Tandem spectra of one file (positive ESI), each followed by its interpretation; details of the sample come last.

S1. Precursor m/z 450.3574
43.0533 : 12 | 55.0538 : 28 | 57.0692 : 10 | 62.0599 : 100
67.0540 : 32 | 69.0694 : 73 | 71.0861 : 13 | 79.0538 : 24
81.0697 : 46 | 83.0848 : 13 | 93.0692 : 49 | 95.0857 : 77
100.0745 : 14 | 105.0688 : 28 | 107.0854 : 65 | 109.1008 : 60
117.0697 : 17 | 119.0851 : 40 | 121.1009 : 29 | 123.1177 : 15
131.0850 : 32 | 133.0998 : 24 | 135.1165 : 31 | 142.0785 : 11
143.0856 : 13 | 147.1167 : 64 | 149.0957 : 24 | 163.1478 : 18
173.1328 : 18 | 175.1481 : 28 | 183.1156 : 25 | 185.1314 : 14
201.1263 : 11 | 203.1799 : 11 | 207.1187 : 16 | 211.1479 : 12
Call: Composition C27H48NO4+; not identified further. It comes off at 8.8 min.
Peak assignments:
43.0533 = C3H7+
55.0538 = C4H7+
57.0692 = C4H9+
62.0599 = C2H8NO+
67.0540 = C5H7+
69.0694 = C5H9+
71.0861 = C5H11+
79.0538 = C6H7+
81.0697 = C6H9+
83.0848 = C6H11+
93.0692 = C7H9+
95.0857 = C7H11+
100.0745 = C5H10NO+
105.0688 = C8H9+
107.0854 = C8H11+
109.1008 = C8H13+
117.0697 = C9H9+
119.0851 = C9H11+
121.1009 = C9H13+
131.0850 = C10H11+
135.1165 = C10H15+
143.0856 = C11H11+
147.1167 = C11H15+
149.0957 = C10H13O+
163.1478 = C12H19+
173.1328 = C13H17+
175.1481 = C13H19+
183.1156 = C14H15+
185.1314 = C14H17+
201.1263 = C14H17O+
203.1799 = C15H23+
211.1479 = C16H19+

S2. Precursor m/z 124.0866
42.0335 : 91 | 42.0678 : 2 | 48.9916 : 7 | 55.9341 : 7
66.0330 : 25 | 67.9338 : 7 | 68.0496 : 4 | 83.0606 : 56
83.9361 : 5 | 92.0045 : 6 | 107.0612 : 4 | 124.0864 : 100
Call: Composition C6H10N3+; not identified further. It comes off at 8.9 min.
Peak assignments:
42.0335 = C2H4N+ loss of C4H6N2
66.0330 = C4H4N+ loss of C2H6N2
68.0496 = C4H6N+ loss of C2H4N2
83.0606 = C4H7N2+ loss of C2H3N
124.0864 = precursor

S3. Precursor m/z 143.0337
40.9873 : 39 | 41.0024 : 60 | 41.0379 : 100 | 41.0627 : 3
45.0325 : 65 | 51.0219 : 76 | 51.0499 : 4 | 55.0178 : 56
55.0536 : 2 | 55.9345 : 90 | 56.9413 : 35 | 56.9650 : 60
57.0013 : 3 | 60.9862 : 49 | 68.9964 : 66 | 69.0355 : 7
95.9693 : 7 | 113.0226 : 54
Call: Composition C6H7O4+; not identified further. It comes off at 8.9 min.
Peak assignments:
41.0024 = C2HO+
41.0379 = C3H5+
45.0325 = C2H5O+ loss of C4H2O3
51.0219 = C4H3+ loss of C2H4O4
55.0178 = C3H3O+ loss of C3H4O3
68.9964 = C3HO2+ loss of C3H6O2
113.0226 = C5H5O3+ loss of CH2O

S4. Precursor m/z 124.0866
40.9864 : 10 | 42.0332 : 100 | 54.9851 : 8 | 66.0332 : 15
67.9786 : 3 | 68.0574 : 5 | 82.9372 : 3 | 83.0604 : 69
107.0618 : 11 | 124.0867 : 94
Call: Composition C6H10N3+; not identified further. It comes off at 8.9 min.
Peak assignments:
42.0332 = C2H4N+ loss of C4H6N2
66.0332 = C4H4N+ loss of C2H6N2
83.0604 = C4H7N2+ loss of C2H3N
124.0867 = precursor

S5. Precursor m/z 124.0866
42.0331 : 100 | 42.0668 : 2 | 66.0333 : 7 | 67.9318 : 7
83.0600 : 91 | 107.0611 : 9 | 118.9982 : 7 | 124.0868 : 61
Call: Composition C6H10N3+; not identified further. It comes off at 8.9 min.
Peak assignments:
42.0331 = C2H4N+ loss of C4H6N2
66.0333 = C4H4N+ loss of C2H6N2
83.0600 = C4H7N2+ loss of C2H3N
107.0611 = C6H7N2+ loss of NH3
124.0868 = precursor

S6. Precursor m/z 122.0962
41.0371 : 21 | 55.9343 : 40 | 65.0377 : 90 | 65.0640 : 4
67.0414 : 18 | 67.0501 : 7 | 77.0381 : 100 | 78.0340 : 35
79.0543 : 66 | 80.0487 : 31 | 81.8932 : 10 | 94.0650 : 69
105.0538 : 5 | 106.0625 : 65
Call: Ion C8H12N+, likely [M+H]+ of C8H11N; structure open. It comes off at 9.0 min.
Peak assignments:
65.0377 = C5H5+ loss of C3H7N
77.0381 = C6H5+ loss of C2H7N
78.0340 = C5H4N+ loss of C3H8
79.0543 = C6H7+ loss of C2H5N
80.0487 = C5H6N+ loss of C3H6
94.0650 = C6H8N+ loss of C2H4
Ranked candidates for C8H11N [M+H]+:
2,4,6-Trimethylpyridine, Cc1cc(C)nc(C)c1, p=0.27
2,3,6-trimethylpyridine, Cc1ccc(C)c(C)n1, p=0.06
2,3,5-Trimethylpyridine, Cc1cnc(C)c(C)c1, p=0.04
not listed, p=0.63

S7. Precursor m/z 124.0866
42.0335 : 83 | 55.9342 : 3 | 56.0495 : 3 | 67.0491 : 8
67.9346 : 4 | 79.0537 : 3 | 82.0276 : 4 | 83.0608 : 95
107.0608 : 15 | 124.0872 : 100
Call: Composition C6H10N3+; not identified further. It comes off at 9.0 min.
Peak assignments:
42.0335 = C2H4N+ loss of C4H6N2
83.0608 = C4H7N2+ loss of C2H3N
107.0608 = C6H7N2+ loss of NH3
124.0872 = precursor

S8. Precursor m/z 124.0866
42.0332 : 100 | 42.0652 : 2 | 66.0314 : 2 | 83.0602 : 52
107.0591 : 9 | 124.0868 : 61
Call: Composition C6H10N3+; not identified further. It comes off at 9.0 min.
Peak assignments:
42.0332 = C2H4N+ loss of C4H6N2
83.0602 = C4H7N2+ loss of C2H3N
124.0868 = precursor

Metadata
Organism or sample type: Aspergillus section Flavi
Mass spectrometer: Agilent Quadrupole Time-of-Flight LC/MS
Preparation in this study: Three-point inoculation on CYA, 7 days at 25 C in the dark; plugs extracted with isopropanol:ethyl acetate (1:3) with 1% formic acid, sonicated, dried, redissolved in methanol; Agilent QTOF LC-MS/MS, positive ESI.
Medium: Czapek yeast agar (CYA)
Extract: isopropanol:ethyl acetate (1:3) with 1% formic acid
Time: 7 days
Material: agar culture plugs
Project: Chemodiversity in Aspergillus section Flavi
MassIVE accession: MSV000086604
